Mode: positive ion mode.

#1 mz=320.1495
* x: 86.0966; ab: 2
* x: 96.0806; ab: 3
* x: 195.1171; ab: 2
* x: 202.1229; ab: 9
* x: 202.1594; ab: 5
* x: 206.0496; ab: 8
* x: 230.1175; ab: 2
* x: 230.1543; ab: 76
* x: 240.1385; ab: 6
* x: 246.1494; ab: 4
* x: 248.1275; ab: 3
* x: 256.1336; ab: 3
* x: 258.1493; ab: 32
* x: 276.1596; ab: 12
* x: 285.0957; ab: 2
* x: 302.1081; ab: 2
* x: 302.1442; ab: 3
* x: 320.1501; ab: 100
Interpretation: C17H22NO5+; most likely C17H21NO5 as [M+H]+. No structure assigned. Elutes at 215 s.
Fragment ions: 202.1229 C13H16NO+; 202.1594 C14H20N+; 230.1543 C15H20NO+ loss of C2H2O4; 240.1385 C16H18NO+ loss of CH4O4; 246.1494 C15H20NO2+ loss of C2H2O3; 258.1493 C16H20NO2+ loss of CH2O3; 276.1596 C16H22NO3+ loss of CO2; 320.1501 precursor

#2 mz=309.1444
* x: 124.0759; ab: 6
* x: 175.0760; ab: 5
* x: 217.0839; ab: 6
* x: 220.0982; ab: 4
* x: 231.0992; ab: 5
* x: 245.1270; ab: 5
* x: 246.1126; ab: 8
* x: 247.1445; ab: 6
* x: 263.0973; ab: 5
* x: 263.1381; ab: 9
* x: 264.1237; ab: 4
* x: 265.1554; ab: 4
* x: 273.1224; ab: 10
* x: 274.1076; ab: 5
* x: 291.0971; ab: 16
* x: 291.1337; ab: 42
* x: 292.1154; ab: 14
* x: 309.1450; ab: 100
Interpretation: Ion formula C15H21N2O5+; adduct and structure open. Elutes at 216 s.
Fragment ions: 124.0759 C7H10NO+; 175.0760 C11H11O2+; 246.1126 C14H16NO3+ loss of CH5NO2; 247.1445 C14H19N2O2+ loss of CH2O3; 264.1237 C14H18NO4+ loss of CH3NO; 265.1554 C14H21N2O3+ loss of CO2; 274.1076 C15H16NO4+ loss of H2O + NH3; 291.1337 C15H19N2O4+ loss of H2O; 309.1450 precursor

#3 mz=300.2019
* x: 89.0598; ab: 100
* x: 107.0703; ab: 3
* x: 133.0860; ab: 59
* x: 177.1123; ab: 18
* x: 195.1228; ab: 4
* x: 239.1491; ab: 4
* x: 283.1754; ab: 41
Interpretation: [M+NH4]+ of C12H26O7: Hexaethylene glycol, OCCOCCOCCOCCOCCOCCO. Elutes at 216 s.
Chance of each structure for C12H26O7 [M+NH4]+: Hexaethylene glycol, OCCOCCOCCOCCOCCOCCO (0.95); not listed (0.05)
Fragment ions: 89.0598 C4H9O2+ from *CCOCCO; 133.0860 C6H13O3+ from *CCOCCOCCO; 283.1754 C12H27O7+ loss of NH3

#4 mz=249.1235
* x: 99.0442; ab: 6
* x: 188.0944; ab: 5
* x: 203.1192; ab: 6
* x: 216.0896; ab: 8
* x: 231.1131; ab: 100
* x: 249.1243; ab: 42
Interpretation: C13H17N2O3+; most likely C13H16N2O3 as [M+H]+. No structure assigned. Elutes at 220 s.
Fragment ions: 99.0442 C5H7O2+; 231.1131 C13H15N2O2+ loss of H2O; 249.1243 precursor

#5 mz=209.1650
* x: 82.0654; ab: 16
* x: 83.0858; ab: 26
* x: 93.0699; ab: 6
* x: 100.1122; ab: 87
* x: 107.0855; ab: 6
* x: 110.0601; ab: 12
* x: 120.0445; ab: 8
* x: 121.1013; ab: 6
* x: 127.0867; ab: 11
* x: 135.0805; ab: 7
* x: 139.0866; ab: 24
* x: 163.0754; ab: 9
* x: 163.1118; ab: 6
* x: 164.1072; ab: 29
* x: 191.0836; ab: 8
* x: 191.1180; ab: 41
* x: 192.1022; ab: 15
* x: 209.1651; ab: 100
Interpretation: Ion formula C12H21N2O+; adduct and structure open. Elutes at 222 s.
Fragment ions: 82.0654 C5H8N+; 83.0858 C6H11+; 93.0699 C7H9+; 100.1122 C6H14N+; 107.0855 C8H11+; 110.0601 C6H8NO+ loss of C6H13N; 121.1013 C9H13+ loss of C3H8N2O; 127.0867 C6H11N2O+ loss of C6H10; 135.0805 C9H11O+ loss of C3H10N2; 139.0866 C7H11N2O+ loss of C5H10; 163.1118 C11H15O+ loss of CH6N2; 164.1072 C10H14NO+ loss of C2H7N; 209.1651 precursor

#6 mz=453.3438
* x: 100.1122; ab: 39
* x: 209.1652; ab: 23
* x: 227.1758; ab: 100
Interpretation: Ion formula C24H45N4O4+; adduct and structure open. Elutes at 223 s.
Fragment ions: 100.1122 C6H14N+; 209.1652 C12H21N2O+; 227.1758 C12H23N2O2+

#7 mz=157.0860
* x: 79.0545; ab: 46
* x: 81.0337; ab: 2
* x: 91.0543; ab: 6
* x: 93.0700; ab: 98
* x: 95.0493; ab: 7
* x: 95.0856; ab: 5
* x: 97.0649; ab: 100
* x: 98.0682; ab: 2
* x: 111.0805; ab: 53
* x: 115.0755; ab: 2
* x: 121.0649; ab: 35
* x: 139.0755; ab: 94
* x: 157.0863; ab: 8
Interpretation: Ion formula C8H13O3+; adduct and structure open. Elutes at 223 s.
Fragment ions: 79.0545 C6H7+ loss of C2H6O3; 91.0543 C7H7+ loss of CH6O3; 93.0700 C7H9+ loss of CH2O2 + H2O; 95.0493 C6H7O+ loss of C2H6O2; 95.0856 C7H11+ loss of CH2O3; 97.0649 C6H9O+ loss of C2H4O2; 111.0805 C7H11O+ loss of CH2O2; 121.0649 C8H9O+ loss of 2 H2O; 139.0755 C8H11O2+ loss of H2O; 157.0863 precursor

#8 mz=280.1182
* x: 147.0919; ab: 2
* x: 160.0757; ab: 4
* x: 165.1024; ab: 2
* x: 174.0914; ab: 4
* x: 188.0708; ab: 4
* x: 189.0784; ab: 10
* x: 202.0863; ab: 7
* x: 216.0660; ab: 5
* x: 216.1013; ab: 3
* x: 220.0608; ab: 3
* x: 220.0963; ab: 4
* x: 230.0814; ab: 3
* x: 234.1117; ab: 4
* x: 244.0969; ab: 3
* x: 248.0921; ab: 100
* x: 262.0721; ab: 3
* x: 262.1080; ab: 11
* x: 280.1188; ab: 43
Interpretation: Ion formula C14H18NO5+; adduct and structure open. Elutes at 225 s.
Fragment ions: 160.0757 C10H10NO+; 188.0708 C11H10NO2+ loss of C3H8O3; 189.0784 C11H11NO2+•; 202.0863 C12H12NO2+ loss of C2H6O3; 216.0660 C12H10NO3+ loss of C2H8O2; 248.0921 C13H14NO4+ loss of CH4O; 262.1080 C14H16NO4+ loss of H2O; 280.1188 precursor

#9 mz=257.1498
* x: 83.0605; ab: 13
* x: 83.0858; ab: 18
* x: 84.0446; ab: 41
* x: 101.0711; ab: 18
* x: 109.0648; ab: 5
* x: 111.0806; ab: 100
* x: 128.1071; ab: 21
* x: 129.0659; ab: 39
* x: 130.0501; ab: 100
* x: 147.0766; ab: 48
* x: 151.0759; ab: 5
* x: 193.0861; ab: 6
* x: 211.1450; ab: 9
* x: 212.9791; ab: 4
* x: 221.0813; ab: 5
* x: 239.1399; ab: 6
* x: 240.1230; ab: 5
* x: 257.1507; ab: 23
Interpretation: Ion formula C12H21N2O4+; adduct and structure open. Class: Carboxylic acids and derivatives. Elutes at 226 s.
Fragment ions: 83.0605 C4H7N2+; 83.0858 C6H11+; 84.0446 C4H6NO+; 101.0711 C4H9N2O+; 109.0648 C7H9O+; 111.0806 C7H11O+; 128.1071 C7H14NO+; 129.0659 C5H9N2O2+; 130.0501 C5H8NO3+; 147.0766 C5H11N2O3+; 151.0759 C9H11O2+; 193.0861 C11H13O3+ loss of CH8N2O; 211.1450 C11H19N2O2+ loss of CH2O2; 239.1399 C12H19N2O3+ loss of H2O; 240.1230 C12H18NO4+ loss of NH3; 257.1507 precursor

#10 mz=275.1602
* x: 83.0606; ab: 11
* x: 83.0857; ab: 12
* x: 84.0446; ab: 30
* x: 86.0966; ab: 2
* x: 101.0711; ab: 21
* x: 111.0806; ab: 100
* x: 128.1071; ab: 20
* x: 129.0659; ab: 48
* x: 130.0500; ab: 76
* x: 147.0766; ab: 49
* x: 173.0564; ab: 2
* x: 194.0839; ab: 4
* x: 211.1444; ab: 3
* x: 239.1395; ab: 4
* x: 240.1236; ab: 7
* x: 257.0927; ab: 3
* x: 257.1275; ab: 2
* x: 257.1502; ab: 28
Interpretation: C12H23N2O5+; most likely C12H22N2O5 as [M+H]+. No structure assigned. Elutes at 226 s.
Chance of each structure for C12H22N2O5 [M+H]+: N(2)-(3-hydroxy-3-methylhexanoyl)-glutamine, CCCC(C)(O)CC(=O)NC(CCC(N)=O)C(=O)O (0.30); 5-amino-2-(3-hydroxyheptanoylamino)-5-oxopentanoic acid, CCCCC(O)CC(=O)NC(CCC(N)=O)C(=O)O (in silico) (0.03); not listed (0.67)
Fragment ions: 83.0606 C4H7N2+; 83.0857 C6H11+; 84.0446 C4H6NO+; 101.0711 C4H9N2O+; 111.0806 C7H11O+; 128.1071 C7H14NO+; 129.0659 C5H9N2O2+; 130.0500 C5H8NO3+; 147.0766 C5H11N2O3+; 239.1395 C12H19N2O3+ loss of 2 H2O; 240.1236 C12H18NO4+ loss of H2O + NH3; 257.1502 C12H21N2O4+ loss of H2O

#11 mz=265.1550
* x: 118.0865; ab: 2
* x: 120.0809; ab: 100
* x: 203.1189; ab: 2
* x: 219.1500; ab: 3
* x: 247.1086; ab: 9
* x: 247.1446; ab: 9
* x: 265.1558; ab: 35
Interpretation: Ion formula C14H21N2O3+; adduct and structure open. Elutes at 227 s.
Fragment ions: 120.0809 C8H10N+; 247.1446 C14H19N2O2+ loss of H2O; 265.1558 precursor

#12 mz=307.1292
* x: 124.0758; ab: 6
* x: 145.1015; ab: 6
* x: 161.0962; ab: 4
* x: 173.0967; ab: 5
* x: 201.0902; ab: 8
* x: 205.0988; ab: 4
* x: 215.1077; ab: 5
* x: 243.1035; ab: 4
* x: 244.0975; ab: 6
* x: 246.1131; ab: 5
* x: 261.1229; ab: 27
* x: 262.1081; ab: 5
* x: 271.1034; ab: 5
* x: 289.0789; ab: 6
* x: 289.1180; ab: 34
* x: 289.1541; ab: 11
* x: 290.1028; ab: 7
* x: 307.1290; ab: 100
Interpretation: Ion formula C15H19N2O5+; adduct and structure open. Elutes at 229 s.
Fragment ions: 124.0758 C7H10NO+; 145.1015 C11H13+; 161.0962 C11H13O+; 173.0967 C12H13O+; 215.1077 C14H15O2+ loss of CH4N2O3; 244.0975 C14H14NO3+ loss of CH5NO2; 246.1131 C14H16NO3+ loss of CH3NO2; 261.1229 C14H17N2O3+ loss of CH2O2; 262.1081 C14H16NO4+ loss of CH3NO; 289.1180 C15H17N2O4+ loss of H2O; 290.1028 C15H16NO5+ loss of NH3; 307.1290 precursor

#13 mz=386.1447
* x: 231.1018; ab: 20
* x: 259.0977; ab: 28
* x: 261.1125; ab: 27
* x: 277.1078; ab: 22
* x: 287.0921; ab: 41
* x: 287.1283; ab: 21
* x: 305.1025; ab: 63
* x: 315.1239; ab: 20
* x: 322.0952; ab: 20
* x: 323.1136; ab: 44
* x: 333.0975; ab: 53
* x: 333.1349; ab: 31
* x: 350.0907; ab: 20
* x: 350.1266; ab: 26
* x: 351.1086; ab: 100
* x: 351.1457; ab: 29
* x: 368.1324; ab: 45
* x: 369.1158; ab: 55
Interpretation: C17H24NO9+; most likely C17H20O9 as [M+NH4]+. No structure assigned. Elutes at 229 s.
Fragment ions: 231.1018 C14H15O3+; 259.0977 C15H15O4+; 261.1125 C15H17O4+; 277.1078 C15H17O5+; 287.0921 C16H15O5+ loss of CH9NO4; 305.1025 C16H17O6+ loss of CH7NO3; 323.1136 C16H19O7+ loss of CH5NO2; 333.0975 C17H17O7+ loss of 2 H2O + NH3; 351.1086 C17H19O8+ loss of H2O + NH3

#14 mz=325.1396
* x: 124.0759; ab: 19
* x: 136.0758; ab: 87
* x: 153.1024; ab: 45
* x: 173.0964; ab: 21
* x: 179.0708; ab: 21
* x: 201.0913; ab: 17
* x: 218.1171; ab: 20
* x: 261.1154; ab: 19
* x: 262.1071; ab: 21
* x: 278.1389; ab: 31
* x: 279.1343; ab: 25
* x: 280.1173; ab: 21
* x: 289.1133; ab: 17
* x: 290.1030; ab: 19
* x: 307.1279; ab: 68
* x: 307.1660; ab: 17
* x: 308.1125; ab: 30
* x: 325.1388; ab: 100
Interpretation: Ion formula C15H21N2O6+; adduct and structure open. Elutes at 231 s.
Fragment ions: 124.0759 C7H10NO+; 136.0758 C8H10NO+; 153.1024 C8H13N2O+; 173.0964 C12H13O+; 179.0708 C10H11O3+; 201.0913 C13H13O2+; 218.1171 C13H16NO2+; 262.1071 C14H16NO4+ loss of CH5NO2; 279.1343 C14H19N2O4+ loss of CH2O2; 280.1173 C14H18NO5+ loss of CH3NO; 290.1030 C15H16NO5+ loss of H2O + NH3; 308.1125 C15H18NO6+ loss of NH3; 325.1388 precursor

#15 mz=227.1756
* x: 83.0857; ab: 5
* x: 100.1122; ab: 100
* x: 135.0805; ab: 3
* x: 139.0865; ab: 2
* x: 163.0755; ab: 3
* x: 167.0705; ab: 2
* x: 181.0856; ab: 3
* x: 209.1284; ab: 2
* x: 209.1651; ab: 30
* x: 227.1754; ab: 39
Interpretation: Ion formula C12H23N2O2+; adduct and structure open. Elutes at 233 s.
Fragment ions: 83.0857 C6H11+; 100.1122 C6H14N+; 209.1651 C12H21N2O+ loss of H2O; 227.1754 precursor

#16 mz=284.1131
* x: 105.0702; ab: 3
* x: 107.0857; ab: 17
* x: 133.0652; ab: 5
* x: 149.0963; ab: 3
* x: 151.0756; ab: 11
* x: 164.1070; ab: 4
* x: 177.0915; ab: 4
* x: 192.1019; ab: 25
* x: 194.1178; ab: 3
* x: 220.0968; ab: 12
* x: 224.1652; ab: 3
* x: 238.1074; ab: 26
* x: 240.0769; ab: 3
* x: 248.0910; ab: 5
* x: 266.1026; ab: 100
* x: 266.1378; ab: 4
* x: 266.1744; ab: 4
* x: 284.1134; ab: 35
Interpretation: C13H18NO6+; most likely C13H17NO6 as [M+H]+. No structure assigned. Elutes at 236 s.
Fragment ions: 107.0857 C8H11+; 133.0652 C9H9O+; 151.0756 C9H11O2+; 192.1019 C11H14NO2+ loss of C2H4O4; 220.0968 C12H14NO3+ loss of CH2O2 + H2O; 238.1074 C12H16NO4+ loss of CH2O2; 248.0910 C13H14NO4+ loss of 2 H2O; 266.1026 C13H16NO5+ loss of H2O; 284.1134 precursor

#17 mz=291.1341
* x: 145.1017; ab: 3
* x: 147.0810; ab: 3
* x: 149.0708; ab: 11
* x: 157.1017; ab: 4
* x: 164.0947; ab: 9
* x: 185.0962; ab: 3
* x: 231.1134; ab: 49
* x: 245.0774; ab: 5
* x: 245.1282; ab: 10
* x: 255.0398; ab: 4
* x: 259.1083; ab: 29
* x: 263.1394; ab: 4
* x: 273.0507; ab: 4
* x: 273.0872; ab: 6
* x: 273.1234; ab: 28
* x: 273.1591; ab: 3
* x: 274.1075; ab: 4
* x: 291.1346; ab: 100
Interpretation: Ion formula C15H19N2O4+; adduct and structure open. Elutes at 237 s.
Fragment ions: 145.1017 C11H13+; 147.0810 C10H11O+; 149.0708 C8H9N2O+; 157.1017 C12H13+; 164.0947 C9H12N2O+•; 185.0962 C13H13O+; 231.1134 C13H15N2O2+ loss of C2H4O2; 245.1282 C14H17N2O2+ loss of CH2O2; 259.1083 C14H15N2O3+ loss of CH4O; 263.1394 C14H19N2O3+ loss of CO; 273.1234 C15H17N2O3+ loss of H2O; 274.1075 C15H16NO4+ loss of NH3; 291.1346 precursor

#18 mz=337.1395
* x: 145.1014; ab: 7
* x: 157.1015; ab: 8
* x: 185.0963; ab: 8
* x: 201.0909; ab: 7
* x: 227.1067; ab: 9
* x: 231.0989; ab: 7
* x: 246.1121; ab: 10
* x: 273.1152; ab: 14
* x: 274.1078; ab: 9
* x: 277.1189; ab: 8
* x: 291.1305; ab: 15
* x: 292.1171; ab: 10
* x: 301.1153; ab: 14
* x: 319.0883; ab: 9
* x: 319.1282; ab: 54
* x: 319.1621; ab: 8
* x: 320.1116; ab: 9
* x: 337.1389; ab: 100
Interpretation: Ion formula C16H21N2O6+; adduct and structure open. Elutes at 237 s.
Fragment ions: 145.1014 C11H13+; 157.1015 C12H13+; 185.0963 C13H13O+; 201.0909 C13H13O2+; 227.1067 C15H15O2+; 246.1121 C14H16NO3+ loss of C2H5NO3; 274.1078 C15H16NO4+ loss of CH5NO2; 277.1189 C14H17N2O4+ loss of C2H4O2; 319.1282 C16H19N2O5+ loss of H2O; 337.1389 precursor

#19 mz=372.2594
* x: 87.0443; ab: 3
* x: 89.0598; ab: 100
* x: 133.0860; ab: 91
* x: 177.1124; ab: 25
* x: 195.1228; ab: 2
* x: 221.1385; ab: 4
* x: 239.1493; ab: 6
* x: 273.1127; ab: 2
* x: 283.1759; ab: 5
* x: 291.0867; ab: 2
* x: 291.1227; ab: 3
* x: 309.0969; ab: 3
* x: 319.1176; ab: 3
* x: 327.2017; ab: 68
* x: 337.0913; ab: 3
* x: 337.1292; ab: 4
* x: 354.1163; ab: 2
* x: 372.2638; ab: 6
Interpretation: C16H38NO8+; most likely C16H34O8 as [M+NH4]+. No structure assigned. Elutes at 239 s.
Chance of each structure for C16H34O8 [M+NH4]+: CCOCCOCCOCCOCCOCCOCCOCCO (0.20); not listed (0.80)
Fragment ions: 89.0598 C4H9O2+; 133.0860 C6H13O3+; 177.1124 C8H17O4+; 239.1493 C10H23O6+; 283.1759 C12H27O7+ loss of C4H11NO; 327.2017 C14H31O8+ loss of C2H7N; 372.2638 precursor

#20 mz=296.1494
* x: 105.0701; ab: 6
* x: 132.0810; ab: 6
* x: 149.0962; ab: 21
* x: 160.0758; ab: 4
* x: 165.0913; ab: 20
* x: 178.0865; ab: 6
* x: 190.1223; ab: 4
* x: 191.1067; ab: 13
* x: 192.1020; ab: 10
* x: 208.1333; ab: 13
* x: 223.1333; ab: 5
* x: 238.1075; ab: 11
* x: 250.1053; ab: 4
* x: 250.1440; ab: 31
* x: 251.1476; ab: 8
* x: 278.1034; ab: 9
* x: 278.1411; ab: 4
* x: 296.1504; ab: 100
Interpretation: C15H22NO5+; most likely C15H21NO5 as [M+H]+. No structure assigned. Elutes at 240 s.
Fragment ions: 105.0701 C8H9+; 132.0810 C9H10N+; 149.0962 C10H13O+; 160.0758 C10H10NO+; 165.0913 C10H13O2+; 178.0865 C10H12NO2+; 190.1223 C12H16NO+; 191.1067 C12H15O2+; 192.1020 C11H14NO2+; 208.1333 C12H18NO2+ loss of C3H4O3; 223.1333 C13H19O3+ loss of C2H3NO2; 238.1075 C12H16NO4+ loss of C3H6O; 250.1440 C14H20NO3+ loss of CH2O2; 296.1504 precursor

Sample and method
Source given for the study: environmental samples
MS platform: Q Exactive
Extract: solid phase extraction (PPL), methanol
Method: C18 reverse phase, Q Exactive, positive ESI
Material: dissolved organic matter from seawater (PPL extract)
Title: Lab ETNP 2017 and 2018
Keywords: DOM, marine metabolomes
Repository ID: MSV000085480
